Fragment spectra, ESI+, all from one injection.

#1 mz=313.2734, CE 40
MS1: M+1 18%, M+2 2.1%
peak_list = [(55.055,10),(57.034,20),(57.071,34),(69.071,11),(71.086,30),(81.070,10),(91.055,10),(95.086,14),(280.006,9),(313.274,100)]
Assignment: Ion formula C19H37O3+; adduct and structure open. Elutes at 122 s.
Fragment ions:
  m/z 313.274 precursor
  m/z 95.086 C7H11+
  m/z 91.055 C7H7+
  m/z 81.070 C6H9+
  m/z 71.086 C5H11+
  m/z 69.071 C5H9+
  m/z 57.071 C4H9+
  m/z 57.034 C3H5O+
  m/z 55.055 C4H7+

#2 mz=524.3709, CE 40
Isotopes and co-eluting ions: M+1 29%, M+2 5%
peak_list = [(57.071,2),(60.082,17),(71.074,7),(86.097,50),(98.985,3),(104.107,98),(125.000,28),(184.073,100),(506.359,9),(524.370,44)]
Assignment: [M+H]+ of LPC 18:0, C26H54NO7P (rule-based lipid annotation). The spectrum gives chain length, not branching or attachment site. Elutes at 114 s.
Fragment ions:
  m/z 524.370 precursor
  m/z 184.073 C5H15NO4P+
  m/z 125.000 C2H6O4P+
  m/z 104.107 C5H14NO+
  m/z 86.097 C5H12N+
  m/z 60.082 C3H10N+

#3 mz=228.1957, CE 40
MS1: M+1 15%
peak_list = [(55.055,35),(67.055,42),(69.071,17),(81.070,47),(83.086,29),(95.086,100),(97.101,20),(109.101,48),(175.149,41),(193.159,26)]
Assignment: Ion formula C13H26NO2+; adduct and structure open. Elutes at 136 s.
Fragment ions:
  m/z 193.159 C13H21O+ (H2O + NH3 lost)
  m/z 175.149 C13H19+ (2 H2O + NH3 lost)
  m/z 109.101 C8H13+ (C5H13NO2 lost)
  m/z 97.101 C7H13+ (C6H13NO2 lost)
  m/z 95.086 C7H11+ (C6H15NO2 lost)
  m/z 83.086 C6H11+ (C7H15NO2 lost)
  m/z 81.070 C6H9+ (C7H17NO2 lost)
  m/z 69.071 C5H9+ (C8H17NO2 lost)
  m/z 67.055 C5H7+ (C8H19NO2 lost)
  m/z 55.055 C4H7+ (C9H19NO2 lost)

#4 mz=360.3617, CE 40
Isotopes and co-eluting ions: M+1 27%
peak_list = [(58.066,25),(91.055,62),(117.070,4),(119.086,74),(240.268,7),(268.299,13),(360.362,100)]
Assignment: Ion formula C25H46N+; adduct and structure open. Elutes at 132 s.
Fragment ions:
  m/z 360.362 precursor
  m/z 240.268 C16H34N+ (C9H12 lost)
  m/z 119.086 C9H11+
  m/z 117.070 C9H9+
  m/z 91.055 C7H7+
  m/z 58.066 C3H8N+

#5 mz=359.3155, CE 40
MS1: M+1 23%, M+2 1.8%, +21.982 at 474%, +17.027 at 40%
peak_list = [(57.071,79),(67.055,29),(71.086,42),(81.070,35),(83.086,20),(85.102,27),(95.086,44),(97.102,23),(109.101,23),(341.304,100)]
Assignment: MG 18:0, C21H42O4, [M+H]+ (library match). Elutes at 176 s.
Fragment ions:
  m/z 341.304 C21H41O3+ (H2O lost)
  m/z 109.101 C8H13+
  m/z 97.102 C7H13+
  m/z 95.086 C7H11+
  m/z 85.102 C6H13+
  m/z 83.086 C6H11+
  m/z 81.070 C6H9+
  m/z 71.086 C5H11+
  m/z 67.055 C5H7+
  m/z 57.071 C4H9+

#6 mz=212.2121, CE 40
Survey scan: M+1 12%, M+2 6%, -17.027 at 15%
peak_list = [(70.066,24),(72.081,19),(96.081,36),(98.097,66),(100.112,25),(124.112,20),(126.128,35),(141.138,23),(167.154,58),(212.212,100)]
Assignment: Ion formula C12H26N3+; adduct and structure open. This ion alone may not settle the call. Elutes at 181 s.
Fragment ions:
  m/z 212.212 precursor
  m/z 167.154 C10H19N2+ (C2H7N lost)
  m/z 141.138 C8H17N2+ (C4H9N lost)
  m/z 126.128 C8H16N+ (C4H10N2 lost)
  m/z 124.112 C8H14N+ (C4H12N2 lost)
  m/z 100.112 C6H14N+ (C6H12N2 lost)
  m/z 98.097 C6H12N+ (C6H14N2 lost)
  m/z 96.081 C6H10N+ (C6H16N2 lost)
  m/z 72.081 C4H10N+ (C8H16N2 lost)
  m/z 70.066 C4H8N+ (C8H18N2 lost)

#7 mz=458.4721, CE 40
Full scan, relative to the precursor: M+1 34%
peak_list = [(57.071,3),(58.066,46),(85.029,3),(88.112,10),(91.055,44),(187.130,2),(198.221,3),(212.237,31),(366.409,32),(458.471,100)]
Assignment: Ion formula C32H60N+; adduct and structure open. Likely class: Benzene and substituted derivatives. Elutes at 163 s.
Fragment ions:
  m/z 458.471 precursor
  m/z 366.409 C25H52N+ (C7H8 lost)
  m/z 212.237 C14H30N+
  m/z 198.221 C13H28N+
  m/z 91.055 C7H7+
  m/z 88.112 C5H14N+
  m/z 58.066 C3H8N+
  m/z 57.071 C4H9+

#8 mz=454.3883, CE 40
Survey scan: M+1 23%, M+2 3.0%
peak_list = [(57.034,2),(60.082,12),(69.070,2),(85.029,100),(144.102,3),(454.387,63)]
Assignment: Fragments are those of a acylcarnitine. Mass fits CAR 20:1, C27H51NO4, as [M+H]+. Double-bond position and branching are not determined. Elutes at 110 s.
Fragment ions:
  m/z 454.387 precursor
  m/z 85.029 C4H5O2+
  m/z 60.082 C3H10N+

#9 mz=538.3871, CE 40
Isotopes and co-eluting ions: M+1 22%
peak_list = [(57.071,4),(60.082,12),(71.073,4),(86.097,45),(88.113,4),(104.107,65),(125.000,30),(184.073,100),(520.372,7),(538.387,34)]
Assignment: Level 3: LPC 19:0 | C27H56NO7P | [M+H]+. Elutes at 121 s.
Fragment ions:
  m/z 538.387 precursor
  m/z 184.073 C5H15NO4P+
  m/z 125.000 C2H6O4P+
  m/z 104.107 C5H14NO+
  m/z 86.097 C5H12N+
  m/z 60.082 C3H10N+

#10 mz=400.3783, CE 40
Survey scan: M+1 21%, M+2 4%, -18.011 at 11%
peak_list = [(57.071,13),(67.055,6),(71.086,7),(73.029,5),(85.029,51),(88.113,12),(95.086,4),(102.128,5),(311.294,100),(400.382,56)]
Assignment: Ion C24H50NO3+, likely [M]+ of C24H50NO3; structure open. Elutes at 115 s.
Chance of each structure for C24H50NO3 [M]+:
  2-hydroxyethyl-dimethyl-(2-octadecanoyloxyethyl)azanium, CCCCCCCCCCCCCCCCCC(=O)OCC[N+](C)(C)CCO: 0.43
  not listed: 0.57
Fragment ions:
  m/z 400.382 precursor
  m/z 311.294 C20H39O2+ (C4H11NO lost)
  m/z 102.128 C6H16N+
  m/z 95.086 C7H11+
  m/z 88.113 C5H14N+
  m/z 85.029 C4H5O2+
  m/z 73.029 C3H5O2+
  m/z 71.086 C5H11+
  m/z 67.055 C5H7+
  m/z 57.071 C4H9+

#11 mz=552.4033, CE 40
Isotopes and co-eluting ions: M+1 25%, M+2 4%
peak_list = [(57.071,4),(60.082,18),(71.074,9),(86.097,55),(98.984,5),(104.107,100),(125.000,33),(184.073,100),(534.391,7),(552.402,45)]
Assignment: Level 3: LPC 20:0 | C28H58NO7P | [M+H]+. Branching and the place of the chain on the backbone are not determined. Elutes at 153 s.
Fragment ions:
  m/z 552.402 precursor
  m/z 534.391 C28H57NO6P+ (H2O lost)
  m/z 184.073 C5H15NO4P+
  m/z 125.000 C2H6O4P+
  m/z 104.107 C5H14NO+
  m/z 98.984 H4O4P+
  m/z 86.097 C5H12N+
  m/z 60.082 C3H10N+

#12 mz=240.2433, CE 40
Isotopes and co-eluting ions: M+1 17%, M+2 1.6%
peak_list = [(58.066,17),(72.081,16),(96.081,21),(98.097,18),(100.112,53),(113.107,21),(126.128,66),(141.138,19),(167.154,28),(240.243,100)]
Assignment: Ion formula C14H30N3+; adduct and structure open. Elutes at 152 s.
Fragment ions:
  m/z 240.243 precursor
  m/z 167.154 C10H19N2+ (C4H11N lost)
  m/z 141.138 C8H17N2+ (C6H13N lost)
  m/z 126.128 C8H16N+ (C6H14N2 lost)
  m/z 113.107 C6H13N2+ (C8H17N lost)
  m/z 100.112 C6H14N+ (C8H16N2 lost)
  m/z 98.097 C6H12N+ (C8H18N2 lost)
  m/z 96.081 C6H10N+ (C8H20N2 lost)
  m/z 72.081 C4H10N+ (C10H20N2 lost)
  m/z 58.066 C3H8N+ (C11H22N2 lost)

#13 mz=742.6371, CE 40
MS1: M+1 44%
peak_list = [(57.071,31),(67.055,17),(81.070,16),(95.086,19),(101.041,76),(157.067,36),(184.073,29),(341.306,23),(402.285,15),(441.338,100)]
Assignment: diacylglycerol; DG 18:0_26:6; C47H80O5; [M+NH4]+. Elutes at 179 s.
Fragment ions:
  m/z 441.338 C29H45O3+
  m/z 341.306 C21H41O3+
  m/z 95.086 C7H11+
  m/z 81.070 C6H9+
  m/z 67.055 C5H7+
  m/z 57.071 C4H9+

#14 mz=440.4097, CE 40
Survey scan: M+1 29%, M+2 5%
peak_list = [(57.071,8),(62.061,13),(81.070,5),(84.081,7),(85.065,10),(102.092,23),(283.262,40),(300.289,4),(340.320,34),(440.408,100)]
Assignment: Ion C27H54NO3+, likely [M+H]+ of C27H53NO3; structure open. Elutes at 130 s.
Chance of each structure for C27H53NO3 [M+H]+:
  CCCCCCCCCCCCCCCC(=O)OCCN1C(C)(C)CC(O)CC1(C)C (in silico): 0.20
  not listed: 0.80
Fragment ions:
  m/z 440.408 precursor
  m/z 340.320 C21H42NO2+ (C6H12O lost)
  m/z 300.289 C18H38NO2+ (C9H16O lost)
  m/z 283.262 C18H35O2+ (C9H19NO lost)
  m/z 102.092 C5H12NO+
  m/z 85.065 C5H9O+
  m/z 84.081 C5H10N+
  m/z 81.070 C6H9+
  m/z 62.061 C2H8NO+
  m/z 57.071 C4H9+

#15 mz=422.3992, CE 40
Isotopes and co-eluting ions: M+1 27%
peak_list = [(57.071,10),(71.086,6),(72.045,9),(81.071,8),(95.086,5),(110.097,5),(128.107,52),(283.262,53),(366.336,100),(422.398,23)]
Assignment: Ion formula probably C27H52NO2+. Elutes at 118 s.
Fragment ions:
  m/z 422.398 precursor
  m/z 366.336 C23H44NO2+ (C4H8 lost)
  m/z 283.262 C18H35O2+ (C9H17N lost)
  m/z 128.107 C7H14NO+
  m/z 110.097 C7H12N+
  m/z 95.086 C7H11+
  m/z 81.071 C6H9+
  m/z 72.045 C3H6NO+
  m/z 71.086 C5H11+
  m/z 57.071 C4H9+

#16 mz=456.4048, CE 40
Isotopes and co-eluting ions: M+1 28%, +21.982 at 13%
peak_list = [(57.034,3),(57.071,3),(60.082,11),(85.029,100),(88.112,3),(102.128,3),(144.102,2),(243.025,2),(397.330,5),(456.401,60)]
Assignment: Fragments are those of a acylcarnitine. Mass fits CAR 20:0, C27H53NO4, as [M+H]+. Elutes at 157 s.
Fragment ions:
  m/z 456.401 precursor
  m/z 397.330 C24H45O4+ (C3H9N lost)
  m/z 85.029 C4H5O2+
  m/z 60.082 C3H10N+

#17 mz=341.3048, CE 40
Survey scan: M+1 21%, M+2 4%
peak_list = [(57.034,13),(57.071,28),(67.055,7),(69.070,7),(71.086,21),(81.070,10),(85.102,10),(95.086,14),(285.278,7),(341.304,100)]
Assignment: [M+H-H2O]+ of MG 18:0, C21H42O4. Elutes at 177 s.
Fragment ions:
  m/z 341.304 precursor
  m/z 285.278 C18H37O2+ (C3H4O lost)
  m/z 95.086 C7H11+
  m/z 85.102 C6H13+
  m/z 81.070 C6H9+
  m/z 71.086 C5H11+
  m/z 69.070 C5H9+
  m/z 67.055 C5H7+
  m/z 57.071 C4H9+
  m/z 57.034 C3H5O+

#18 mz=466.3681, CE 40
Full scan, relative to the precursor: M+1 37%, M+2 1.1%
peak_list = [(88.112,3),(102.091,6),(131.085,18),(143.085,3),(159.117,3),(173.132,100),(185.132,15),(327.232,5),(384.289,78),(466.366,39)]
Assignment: Precursor ion composition C31H48NO2+; no structure assigned. Elutes at 157 s.
Fragment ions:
  m/z 466.366 precursor
  m/z 384.289 C25H38NO2+ (C6H10 lost)
  m/z 327.232 C22H31O2+ (C9H17N lost)
  m/z 185.132 C14H17+
  m/z 173.132 C13H17+
  m/z 131.085 C10H11+
  m/z 102.091 C5H12NO+

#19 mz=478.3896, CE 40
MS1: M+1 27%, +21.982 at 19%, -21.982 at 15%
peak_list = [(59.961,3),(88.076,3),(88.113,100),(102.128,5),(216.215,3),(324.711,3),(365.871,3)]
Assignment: Ion formula C29H52NO4+; adduct and structure open. Elutes at 181 s.
Fragment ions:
  m/z 102.128 C6H16N+
  m/z 88.113 C5H14N+

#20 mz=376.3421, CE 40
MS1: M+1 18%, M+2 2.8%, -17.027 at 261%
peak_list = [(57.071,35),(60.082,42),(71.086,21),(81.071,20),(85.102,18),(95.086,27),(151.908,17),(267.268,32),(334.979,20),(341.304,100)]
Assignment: Ion formula C21H46NO4+; adduct and structure open. Likely class: Glycerolipids. Elutes at 178 s.
Fragment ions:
  m/z 341.304 C21H41O3+ (H2O + NH3 lost)
  m/z 267.268 C18H35O+ (C3H11NO3 lost)
  m/z 95.086 C7H11+
  m/z 85.102 C6H13+
  m/z 81.071 C6H9+
  m/z 71.086 C5H11+
  m/z 57.071 C4H9+

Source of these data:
Organism or sample type: Mus musculus
Mass spectrometer: Thermo Q Exactive Plus Orbitrap
Run details: time: 3 days post-surgery; genotype: Fgf21 floxed control (wild type); treatment: sham surgery (control); method: positive ion mode, reversed phase C18; material: heart; surgery: Sham
Study: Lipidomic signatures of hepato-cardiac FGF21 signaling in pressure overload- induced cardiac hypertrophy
